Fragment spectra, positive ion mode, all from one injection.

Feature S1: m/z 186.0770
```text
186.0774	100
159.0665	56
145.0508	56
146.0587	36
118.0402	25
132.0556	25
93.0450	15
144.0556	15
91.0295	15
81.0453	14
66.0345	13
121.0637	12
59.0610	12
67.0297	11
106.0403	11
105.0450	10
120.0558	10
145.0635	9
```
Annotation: Composition C9H8N5+; not identified further. RT = 21.1 min.
Assigned peaks: 186.0774 C9H8N5+ (precursor); 159.0665 C8H7N4+ (HCN lost); 146.0587 C7H6N4+•; 145.0635 C8H7N3+•; 145.0508 C7H5N4+ (C2H3N lost); 144.0556 C8H6N3+ (CH2N2 lost); 132.0556 C7H6N3+ (C2H2N2 lost); 120.0558 C6H6N3+ (C3H2N2 lost); 118.0402 C6H4N3+ (C3H4N2 lost); 106.0403 C5H4N3+ (C4H4N2 lost); 105.0450 C6H5N2+ (C3H3N3 lost); 93.0450 C5H5N2+ (C4H3N3 lost); 91.0295 C5H3N2+ (C4H5N3 lost); 81.0453 C4H5N2+ (C5H3N3 lost); 67.0297 C3H3N2+ (C6H5N3 lost); 66.0345 C4H4N+ (C5H4N4 lost)

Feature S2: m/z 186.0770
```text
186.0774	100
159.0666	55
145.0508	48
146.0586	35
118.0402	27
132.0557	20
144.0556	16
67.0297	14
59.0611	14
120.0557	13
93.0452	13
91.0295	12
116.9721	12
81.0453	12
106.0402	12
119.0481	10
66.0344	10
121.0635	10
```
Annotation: Composition C9H8N5+; not identified further. RT = 21.7 min.
Assigned peaks: 186.0774 C9H8N5+ (precursor); 159.0666 C8H7N4+ (HCN lost); 146.0586 C7H6N4+•; 145.0508 C7H5N4+ (C2H3N lost); 144.0556 C8H6N3+ (CH2N2 lost); 132.0557 C7H6N3+ (C2H2N2 lost); 120.0557 C6H6N3+ (C3H2N2 lost); 119.0481 C6H5N3+•; 118.0402 C6H4N3+ (C3H4N2 lost); 106.0402 C5H4N3+ (C4H4N2 lost); 93.0452 C5H5N2+ (C4H3N3 lost); 91.0295 C5H3N2+ (C4H5N3 lost); 81.0453 C4H5N2+ (C5H3N3 lost); 67.0297 C3H3N2+ (C6H5N3 lost); 66.0344 C4H4N+ (C5H4N4 lost)

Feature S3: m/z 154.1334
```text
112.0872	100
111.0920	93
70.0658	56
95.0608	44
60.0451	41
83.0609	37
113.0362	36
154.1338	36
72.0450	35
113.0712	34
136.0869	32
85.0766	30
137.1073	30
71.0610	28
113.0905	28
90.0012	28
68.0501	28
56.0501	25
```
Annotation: Composition C8H16N3+; not identified further. RT = 19.1 min.
Assigned peaks: 154.1338 C8H16N3+ (precursor); 137.1073 C8H13N2+ (NH3 lost); 112.0872 C5H10N3+ (C3H6 lost); 111.0920 C6H11N2+ (C2H5N lost); 95.0608 C5H7N2+ (C3H9N lost); 85.0766 C4H9N2+ (C4H7N lost); 83.0609 C4H7N2+ (C4H9N lost); 71.0610 C3H7N2+ (C5H9N lost); 70.0658 C4H8N+ (C4H8N2 lost); 68.0501 C4H6N+ (C4H10N2 lost); 56.0501 C3H6N+ (C5H10N2 lost)

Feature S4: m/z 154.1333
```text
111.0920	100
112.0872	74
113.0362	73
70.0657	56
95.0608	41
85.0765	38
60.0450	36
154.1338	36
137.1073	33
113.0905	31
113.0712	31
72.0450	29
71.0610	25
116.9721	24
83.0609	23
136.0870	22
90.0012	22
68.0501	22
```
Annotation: Composition C8H16N3+; not identified further. RT = 21.7 min.
Assigned peaks: 154.1338 C8H16N3+ (precursor); 137.1073 C8H13N2+ (NH3 lost); 112.0872 C5H10N3+ (C3H6 lost); 111.0920 C6H11N2+ (C2H5N lost); 95.0608 C5H7N2+ (C3H9N lost); 85.0765 C4H9N2+ (C4H7N lost); 83.0609 C4H7N2+ (C4H9N lost); 71.0610 C3H7N2+ (C5H9N lost); 70.0657 C4H8N+ (C4H8N2 lost); 68.0501 C4H6N+ (C4H10N2 lost)

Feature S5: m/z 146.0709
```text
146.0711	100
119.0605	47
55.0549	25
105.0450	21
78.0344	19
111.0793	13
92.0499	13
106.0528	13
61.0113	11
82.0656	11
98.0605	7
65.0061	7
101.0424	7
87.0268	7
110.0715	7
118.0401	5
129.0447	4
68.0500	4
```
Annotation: Composition C8H8N3+; not identified further. RT = 19.2 min.
Assigned peaks: 146.0711 C8H8N3+ (precursor); 129.0447 C8H5N2+ (NH3 lost); 119.0605 C7H7N2+ (HCN lost); 118.0401 C6H4N3+ (C2H4 lost); 106.0528 C6H6N2+•; 105.0450 C6H5N2+ (C2H3N lost); 92.0499 C6H6N+ (C2H2N2 lost); 78.0344 C5H4N+ (C3H4N2 lost); 68.0500 C4H6N+ (C4H2N2 lost)

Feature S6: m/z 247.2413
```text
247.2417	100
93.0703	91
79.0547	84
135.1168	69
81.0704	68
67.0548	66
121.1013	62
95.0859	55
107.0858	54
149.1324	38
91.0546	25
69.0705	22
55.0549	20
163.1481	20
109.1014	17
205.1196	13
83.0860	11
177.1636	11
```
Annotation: Composition C18H31+; not identified further. RT = 18.6 min.
Assigned peaks: 247.2417 C18H31+ (precursor); 177.1636 C13H21+ (C5H10 lost); 163.1481 C12H19+ (C6H12 lost); 149.1324 C11H17+ (C7H14 lost); 135.1168 C10H15+ (C8H16 lost); 121.1013 C9H13+ (C9H18 lost); 109.1014 C8H13+ (C10H18 lost); 107.0858 C8H11+ (C10H20 lost); 95.0859 C7H11+ (C11H20 lost); 93.0703 C7H9+ (C11H22 lost); 91.0546 C7H7+ (C11H24 lost); 83.0860 C6H11+ (C12H20 lost); 81.0704 C6H9+ (C12H22 lost); 79.0547 C6H7+ (C12H24 lost); 69.0705 C5H9+ (C13H22 lost); 67.0548 C5H7+ (C13H24 lost); 55.0549 C4H7+ (C14H24 lost)

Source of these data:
Sample origin: Arabidopsis thaliana
Mass spectrometer: Q Exactive
Setting: ambient light
Extract: methanol-water (1:1)
Genotype: wild type (Col)
Time: 6 h after wounding
Material: leaves
Treatment: wounding
Method: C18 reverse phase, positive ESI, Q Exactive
Title: Athaliana WT mutant 0-6h positive mode
MassIVE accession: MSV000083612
